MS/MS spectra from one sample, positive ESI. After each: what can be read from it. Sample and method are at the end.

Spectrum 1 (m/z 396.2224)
83.0856: 40 = C6H11+
99.0439: 24
111.0805: 27
183.1017: 107 = C10H15O3+
185.1173: 42 = C10H17O3+
201.1121: 1000 = C10H17O4+
245.1379: 55 = C12H21O5+
317.1607: 23
333.1904: 138 = C16H29O7+ (CH5NO2 lost)
ID: C17H34NO9+ fits the precursor and fragments; [M+NH4]+ of C17H30O9. Structure not assigned. Retention 8.5 min.

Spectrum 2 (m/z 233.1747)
79.0543: 149 = C6H7+
81.0700: 637 = C6H9+
93.0699: 53 = C7H9+
95.0491: 117 = C6H7O+
95.0855: 99 = C7H11+
97.0648: 369 = C6H9O+
99.0804: 589 = C6H11O+
101.0963: 63 = C6H13O+
105.0701: 59 = C8H9+
107.0854: 78 = C8H11+
109.1011: 62 = C8H13+
115.0754: 1000 = C6H11O2+
117.0910: 164 = C6H13O2+
119.0856: 82 = C9H11+
121.1012: 53 = C9H13+
131.0858: 63 = C10H11+
133.1014: 62 = C10H13+
134.1092: 45
135.1168: 44 = C10H15+ (C2H10O4 lost)
137.0961: 52 = C9H13O+ (C3H12O3 lost)
145.1013: 133 = C11H13+ (CH12O4 lost)
147.1171: 58 = C11H15+ (CH10O4 lost)
149.0965: 44 = C10H13O+ (C2H12O3 lost)
157.1224: 609 = C9H17O2+ (C3H8O2 lost)
159.0804: 50
159.1169: 47
173.0961: 121
173.1319: 60
175.1118: 65
187.1118: 54
187.1482: 53
191.1431: 114
194.9407: 157
212.9516: 106
215.1056: 60
215.1432: 124
ID: Composition C12H25O4+; not identified further. Retention 8.6 min.

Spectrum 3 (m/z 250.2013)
79.0544: 30
81.0700: 214 = C6H9+
87.0441: 31
97.0649: 97 = C6H9O+
99.0804: 477 = C6H11O+
101.0962: 86 = C6H13O+
115.0753: 437 = C6H11O2+
117.0910: 171 = C6H13O2+
157.1224: 1000 = C9H17O2+ (C3H11NO2 lost)
175.1328: 27
203.9383: 40
208.9439: 45
226.9548: 41
232.1329: 60
232.2060: 31
233.1749: 472 = C12H25O4+ (NH3 lost)
ID: C12H28NO4+; most likely C12H24O4 as [M+NH4]+. No structure assigned. Retention 8.6 min.

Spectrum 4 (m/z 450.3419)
81.0701: 62 = C6H9+
83.0856: 38
84.0445: 36
85.0286: 78 = C4H5O2+
86.0964: 29
95.0856: 75 = C7H11+
97.0283: 44 = C5H5O2+
97.1011: 45 = C7H13+
102.0548: 39
109.1011: 61 = C8H13+
226.2533: 29
240.2685: 92 = C16H34N+
252.2690: 97 = C17H34N+
270.2788: 835 = C17H36NO+
288.2893: 1000 = C17H38NO2+
294.2790: 30
312.2880: 92 = C19H38NO2+
330.3018: 72 = C19H40NO3+
396.3125: 38
414.3204: 74 = C23H44NO5+ (2 H2O lost)
432.3336: 82 = C23H46NO6+ (H2O lost)
450.3410: 281 = C23H48NO7+ precursor
ID: C23H48NO7+; most likely C23H47NO7 as [M+H]+. No structure assigned. Retention 8.6 min.

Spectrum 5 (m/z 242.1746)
79.0542: 60 = C6H7+
81.0700: 197 = C6H9+
83.0855: 73 = C6H11+
85.1011: 23
91.0542: 79 = C7H7+
93.0698: 87 = C7H9+
95.0855: 314 = C7H11+
97.0647: 71 = C6H9O+
97.1011: 70 = C7H13+
105.0698: 130 = C8H9+
107.0853: 79 = C8H11+
109.0648: 71 = C7H9O+
109.1010: 60 = C8H13+
111.0438: 41 = C6H7O2+
111.0805: 43 = C7H11O+
119.0854: 202 = C9H11+
121.1010: 86 = C9H13+
123.0803: 156 = C8H11O+
129.0697: 52 = C10H9+
133.1011: 231 = C10H13+
135.1171: 90 = C10H15+
137.0959: 41 = C9H13O+
137.1324: 164 = C10H17+
145.1008: 23
147.1165: 133 = C11H15+ (C2H9NO3 lost)
161.1325: 1000 = C12H17+ (CH7NO3 lost)
171.1169: 298 = C13H15+ (H9NO3 lost)
179.1430: 661 = C12H19O+ (CH5NO2 lost)
189.1273: 431 = C13H17O+ (2 H2O + NH3 lost)
197.1531: 22
201.2411: 21
206.1257: 21
207.1378: 334 = C13H19O2+ (H2O + NH3 lost)
224.1649: 157 = C13H22NO2+ (H2O lost)
225.1481: 192 = C13H21O3+ (NH3 lost)
242.1750: 303 = C13H24NO3+ precursor
ID: Composition C13H24NO3+; not identified further. Retention 8.6 min.

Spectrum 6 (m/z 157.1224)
79.0543: 238 = C6H7+ (C3H10O2 lost)
81.0700: 801 = C6H9+ (C3H8O2 lost)
83.0492: 214 = C5H7O+ (C4H10O lost)
83.0855: 32
85.0648: 34
87.0441: 23
91.0542: 22
93.0698: 773 = C7H9+ (C2H8O2 lost)
95.0854: 567 = C7H11+ (C2H6O2 lost)
97.0647: 443 = C6H9O+ (C3H8O lost)
97.1011: 887 = C7H13+ (C2H4O2 lost)
99.0802: 23
101.0596: 57 = C5H9O2+ (C4H8 lost)
111.1167: 280 = C8H15+ (CH2O2 lost)
115.1117: 32
115.9640: 55
121.1011: 984 = C9H13+ (2 H2O lost)
139.1116: 1000 = C9H15O+ (H2O lost)
157.1222: 42 = C9H17O2+ precursor
ID: C9H17O2+; most likely C9H16O2 as [M+H]+. No structure assigned. Retention 8.7 min.
Possible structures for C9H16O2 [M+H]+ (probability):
  Delta-nonalactone, CCCCC1CCCC(=O)O1, p=0.31
  -Nonanolactone, CCCCCC1CCC(=O)O1, p=0.10
  3-Methyl-4-octanolide, CCCCC1OC(=O)CC1C, p=0.03
  something else, p=0.56

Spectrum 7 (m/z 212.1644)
79.0543: 76 = C6H7+
81.0700: 254 = C6H9+
83.0491: 24
83.0856: 343 = C6H11+
84.0808: 30
85.0648: 35 = C5H9O+
86.0600: 49 = C4H8NO+
86.0964: 64 = C5H12N+
93.0699: 265 = C7H9+
95.0855: 109 = C7H11+
96.0807: 38 = C6H10N+
97.0648: 125 = C6H9O+
97.1011: 58 = C7H13+
100.0756: 89 = C5H10NO+
107.0855: 232 = C8H11+
109.1012: 79 = C8H13+
110.0964: 49 = C7H12N+
111.0804: 127 = C7H11O+
114.0913: 83 = C6H12NO+ (C6H10O lost)
121.1011: 149 = C9H13+ (C3H9NO2 lost)
123.1167: 46 = C9H15+ (C3H7NO2 lost)
124.1121: 39 = C8H14N+ (C4H8O2 lost)
125.0960: 30
125.1324: 37 = C9H17+ (C3H5NO2 lost)
128.1069: 40 = C7H14NO+ (C5H8O lost)
133.1008: 24
135.1167: 51 = C10H15+ (C2H7NO2 lost)
142.1590: 26
149.1325: 629 = C11H17+ (CH5NO2 lost)
159.1168: 98 = C12H15+ (2 H2O + NH3 lost)
166.1590: 872 = C11H20N+ (CH2O2 lost)
167.1430: 207 = C11H19O+ (CH3NO lost)
177.1272: 43 = C12H17O+ (H2O + NH3 lost)
184.1696: 132 = C11H22NO+ (CO lost)
194.1538: 77 = C12H20NO+ (H2O lost)
212.1645: 1000 = C12H22NO2+ precursor
ID: Composition C12H22NO2+; not identified further. Retention 8.7 min.

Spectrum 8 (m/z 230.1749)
81.0700: 61 = C6H9+
83.0856: 83 = C6H11+
93.0698: 59 = C7H9+
95.0854: 32
97.0647: 30
100.0756: 21
107.0854: 50 = C8H11+
109.1011: 21
111.0803: 33
114.0913: 23
121.1011: 40
149.1324: 228 = C11H17+ (CH7NO3 lost)
159.1167: 36
166.1590: 293 = C11H20N+ (CH2O2 + H2O lost)
167.1429: 91 = C11H19O+ (CH5NO2 lost)
177.1272: 22
184.1694: 68 = C11H22NO+ (CH2O2 lost)
194.1537: 59 = C12H20NO+ (2 H2O lost)
212.1644: 1000 = C12H22NO2+ (H2O lost)
213.1483: 21
ID: C12H24NO3+; most likely C12H23NO3 as [M+H]+. No structure assigned. Retention 8.7 min.
Possible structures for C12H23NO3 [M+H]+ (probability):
  12-amino-12-oxododecanoic acid, NC(=O)CCCCCCCCCCC(=O)O (in silico), p=0.21
  something else, p=0.79

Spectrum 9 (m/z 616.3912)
89.0597: 183 = C4H9O2+
121.1012: 42 = C9H13+
133.0858: 108 = C6H13O3+
139.1117: 48 = C9H15O+
177.1120: 28
211.1327: 23
229.1435: 1000 = C12H21O4+
255.1595: 20
273.1693: 139 = C14H25O5+
317.1955: 103 = C16H29O6+
361.2224: 49
581.3535: 48 = C28H53O12+ (H2O + NH3 lost)
ID: C28H58NO13+; most likely C28H54O13 as [M+NH4]+. No structure assigned. Retention 8.7 min.
Possible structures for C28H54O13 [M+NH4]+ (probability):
  O=C(CCCCCCCCC(=O)OCCOCCOCCOCCOCCO)OCCOCCOCCOCCO (in silico), p=0.09
  O=C(O)CCCCCCCCC(=O)OCCOCCOCCOCCOCCOCCOCCOCCOCCO (in silico), p=0.07
  something else, p=0.84

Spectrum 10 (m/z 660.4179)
81.0700: 23
89.0597: 200 = C4H9O2+
121.1012: 42 = C9H13+
133.0858: 125 = C6H13O3+
139.1118: 57 = C9H15O+
177.1121: 25
211.1327: 32
229.1435: 1000 = C12H21O4+
273.1693: 161 = C14H25O5+
317.1956: 105 = C16H29O6+
361.2224: 44 = C18H33O7+
405.2488: 23
625.3809: 28
ID: C30H62NO14+; most likely C30H58O14 as [M+NH4]+. No structure assigned. Retention 8.7 min.
Possible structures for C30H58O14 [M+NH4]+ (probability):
  O=C(CCCCCCCCC(=O)OCCOCCOCCOCCOCCO)OCCOCCOCCOCCOCCO (in silico), p=0.11
  O=C(O)CCCCCCCCC(=O)OCCOCCOCCOCCOCCOCCOCCOCCOCCOCCO (in silico), p=0.05
  something else, p=0.84

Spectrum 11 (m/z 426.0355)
92.0494: 41 = C6H6N+
93.0574: 26
108.0444: 204 = C6H6NO+
116.0277: 63 = C3H6N3S+
140.0164: 20
156.0114: 1000 = C6H6NO2S+
156.0809: 93 = C11H10N+
183.0916: 66
215.1643: 38
247.0533: 65 = C12H11N2O2S+
263.0481: 23
275.0589: 28
311.0140: 24
329.0258: 486 = C10H11N5O4S2+•
426.0362: 117 = C15H16N5O4S3+ precursor
ID: C15H16N5O4S3+; most likely C15H15N5O4S3 as [M+H]+. No structure assigned. Retention 8.7 min.
Possible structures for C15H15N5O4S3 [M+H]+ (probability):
  Cc1nnc(NS(=O)(=O)c2ccc(NS(=O)(=O)c3ccc(N)cc3)cc2)s1 (in silico), p=0.22
  something else, p=0.78

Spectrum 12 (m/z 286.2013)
86.0601: 107
88.0756: 76
93.0699: 86 = C7H9+
95.0855: 316 = C7H11+
105.0702: 67 = C8H9+
109.1011: 124 = C8H13+
114.0913: 847
119.0855: 273 = C9H11+
121.1014: 97 = C9H13+
131.0856: 98 = C10H11+
132.1019: 260
133.1012: 276 = C10H13+
137.0961: 141 = C9H13O+
145.1014: 71 = C11H13+
147.1169: 69 = C11H15+
155.1066: 605 = C9H15O2+
159.0804: 163
171.1168: 137 = C13H15+
173.0971: 75
173.1325: 1000 = C13H17+
175.1118: 136 = C12H15O+
177.0909: 265
181.1225: 79 = C11H17O2+
187.1481: 105 = C14H19+ (CH9NO4 lost)
191.1066: 143 = C12H15O2+ (C3H13NO2 lost)
193.1224: 216 = C12H17O2+ (C3H11NO2 lost)
197.1323: 244 = C15H17+ (H11NO4 lost)
215.1432: 297 = C15H19O+ (H9NO3 lost)
221.1538: 137 = C14H21O2+ (CH7NO2 lost)
233.1536: 945 = C15H21O2+ (2 H2O + NH3 lost)
245.2669: 146
251.1641: 161 = C15H23O3+ (H2O + NH3 lost)
268.1904: 243 = C15H26NO3+ (H2O lost)
268.2631: 492
269.1741: 123 = C15H25O4+ (NH3 lost)
286.2049: 80
ID: Composition C15H28NO4+; not identified further. Retention 8.8 min.

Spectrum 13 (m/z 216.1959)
79.0544: 53 = C6H7+
81.0700: 304 = C6H9+
83.0492: 38
83.0856: 482 = C6H11+
85.0648: 56 = C5H9O+
85.1013: 38
86.0601: 43 = C4H8NO+
93.0699: 145 = C7H9+
95.0855: 211 = C7H11+
97.0648: 178 = C6H9O+
97.1012: 381 = C7H13+
99.0803: 29
100.0756: 65 = C5H10NO+
101.0596: 24
107.0855: 317 = C8H11+
109.1012: 106 = C8H13+
111.0804: 164 = C7H11O+
111.1167: 34
114.0914: 64 = C6H12NO+
115.0754: 39
121.1012: 273 = C9H13+ (C3H13NO2 lost)
123.1167: 82 = C9H15+ (C3H11NO2 lost)
125.0961: 162
128.1070: 31
129.0909: 36
135.1167: 93 = C10H15+ (C2H11NO2 lost)
137.1324: 25
139.1117: 81 = C9H15O+ (C3H11NO lost)
139.1480: 42 = C10H19+ (C2H7NO2 lost)
163.1481: 1000 = C12H19+ (2 H2O + NH3 lost)
181.1587: 504 = C12H21O+ (H2O + NH3 lost)
198.1851: 233 = C12H24NO+ (H2O lost)
199.1692: 45 = C12H23O2+ (NH3 lost)
216.1960: 102 = C12H26NO2+ precursor
ID: Composition C12H26NO2+; not identified further. Retention 8.8 min.

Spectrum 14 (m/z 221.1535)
81.0700: 103 = C6H9+
91.0543: 50 = C7H7+
93.0699: 254 = C7H9+
95.0855: 113 = C7H11+
97.0648: 65 = C6H9O+
99.0440: 48 = C5H7O2+
105.0698: 166 = C8H9+
107.0492: 49 = C7H7O+
107.0855: 234 = C8H11+
109.1011: 64 = C8H13+
119.0855: 248 = C9H11+
121.0647: 118 = C8H9O+
121.1011: 175 = C9H13+
123.0804: 92 = C8H11O+ (C6H10O lost)
123.1166: 52 = C9H15+ (C5H6O2 lost)
133.1011: 237 = C10H13+ (C4H8O2 lost)
135.0812: 68 = C9H11O+ (C5H10O lost)
135.1167: 601 = C10H15+ (C4H6O2 lost)
137.0959: 49 = C9H13O+ (C5H8O lost)
143.0855: 56 = C11H11+ (C3H10O2 lost)
145.1011: 510 = C11H13+ (C3H8O2 lost)
147.0804: 68 = C10H11O+ (C4H10O lost)
147.1166: 67 = C11H15+ (C3H6O2 lost)
151.1118: 178 = C10H15O+ (C4H6O lost)
157.1011: 67 = C12H13+ (C2H8O2 lost)
159.1169: 88 = C12H15+ (C2H6O2 lost)
161.0961: 208 = C11H13O+ (C3H8O lost)
161.1324: 310 = C12H17+ (C2H4O2 lost)
163.1118: 740 = C11H15O+ (C3H6O lost)
175.1119: 135 = C12H15O+ (C2H6O lost)
175.1481: 343 = C13H19+ (CH2O2 lost)
179.1426: 142 = C12H19O+ (C2H2O lost)
185.1324: 113 = C14H17+ (2 H2O lost)
203.1068: 62
203.1431: 414 = C14H19O+ (H2O lost)
221.1535: 1000 = C14H21O2+ precursor
ID: Composition C14H21O2+; not identified further. Retention 8.8 min.

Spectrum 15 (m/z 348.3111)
86.0601: 31 = C4H8NO+
88.0757: 114 = C4H10NO+
100.0753: 7
104.0705: 25 = C4H10NO2+
118.0861: 18 = C5H12NO2+
120.0805: 7
122.0809: 16 = C4H12NO3+
132.1019: 23 = C6H14NO2+
162.1125: 15 = C7H16NO3+
166.1075: 31 = C6H16NO4+
242.2479: 6
256.2633: 251 = C16H34NO+ (C3H8O3 lost)
268.2629: 11 = C17H34NO+ (C2H8O3 lost)
300.2891: 99 = C18H38NO2+ (CH4O2 lost)
330.3045: 12
348.3114: 1000 = C19H42NO4+ precursor
ID: Composition C19H42NO4+; not identified further. Retention 8.8 min.

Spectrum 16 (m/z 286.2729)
85.1012: 15
86.0602: 71 = C4H8NO+
88.0757: 544 = C4H10NO+
95.0854: 16
100.0758: 48 = C5H10NO+
104.0705: 24 = C4H10NO2+
118.0861: 46 = C5H12NO2+
157.0145: 20
173.1326: 18
226.2531: 271 = C15H32N+ (C2H4O2 lost)
233.1540: 25
242.2477: 26 = C15H32NO+ (C2H4O lost)
251.1637: 17
268.2632: 258 = C17H34NO+ (H2O lost)
286.2758: 1000 = C17H36NO2+ precursor
ID: Composition C17H36NO2+; not identified further. Retention 8.8 min.
Possible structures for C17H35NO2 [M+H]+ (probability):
  2-[2-hydroxyethyl(tridec-1-enyl)amino]ethanol, CCCCCCCCCCCC=CN(CCO)CCO, p=0.15
  something else, p=0.85

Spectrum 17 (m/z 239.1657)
81.0699: 81 = C6H9+
89.0597: 89
93.0699: 111 = C7H9+
95.0855: 99 = C7H11+
97.0648: 40 = C6H9O+
99.0439: 52 = C5H7O2+
105.0699: 83 = C8H9+
107.0856: 97 = C8H11+
109.0645: 36
109.1013: 53 = C8H13+
111.0805: 100 = C7H11O+
119.0855: 138 = C9H11+
121.0649: 51 = C8H9O+
121.1010: 115 = C9H13+
123.0804: 87 = C8H11O+
133.0862: 34
133.1011: 119 = C10H13+
135.0804: 39
135.1167: 201 = C10H15+
137.0959: 45 = C9H13O+
145.1011: 166 = C11H13+ (C3H10O3 lost)
147.0802: 38
147.1169: 42 = C11H15+ (C3H8O3 lost)
151.1120: 84 = C10H15O+ (C4H8O2 lost)
161.0961: 82 = C11H13O+ (C3H10O2 lost)
161.1324: 114 = C12H17+ (C2H6O3 lost)
163.1118: 359 = C11H15O+ (C3H8O2 lost)
175.1120: 67 = C12H15O+ (C2H8O2 lost)
175.1481: 184 = C13H19+ (CH2O2 + H2O lost)
179.1430: 76 = C12H19O+ (C2H4O2 lost)
181.1222: 121 = C11H17O2+ (C3H6O lost)
185.1322: 56 = C14H17+ (3 H2O lost)
193.1215: 33
203.1431: 219 = C14H19O+ (2 H2O lost)
221.1176: 53
221.1537: 1000 = C14H21O2+ (H2O lost)
ID: C14H23O3+; most likely C14H22O3 as [M+H]+. No structure assigned. Retention 8.8 min.

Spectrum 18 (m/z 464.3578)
81.0700: 76 = C6H9+
83.0855: 34
85.0285: 61 = C4H5O2+
91.0390: 36
95.0855: 93 = C7H11+
97.0284: 37
97.1014: 38
102.0550: 37
109.1013: 50 = C8H13+
123.1167: 26
127.0388: 22
133.0649: 46 = C9H9O+
240.2694: 27
253.1432: 91 = C14H21O4+
254.2842: 90 = C17H36N+
266.2838: 95 = C18H36N+
284.2943: 811 = C18H38NO+
302.3047: 1000 = C18H40NO2+
308.2929: 26
326.3044: 70 = C20H40NO2+
344.3167: 60 = C20H42NO3+
410.3261: 33
428.3372: 77 = C24H46NO5+ (2 H2O lost)
434.2033: 26
446.3478: 72 = C24H48NO6+ (H2O lost)
464.3585: 255 = C24H50NO7+ precursor
ID: Composition C24H50NO7+; not identified further. Retention 8.9 min.
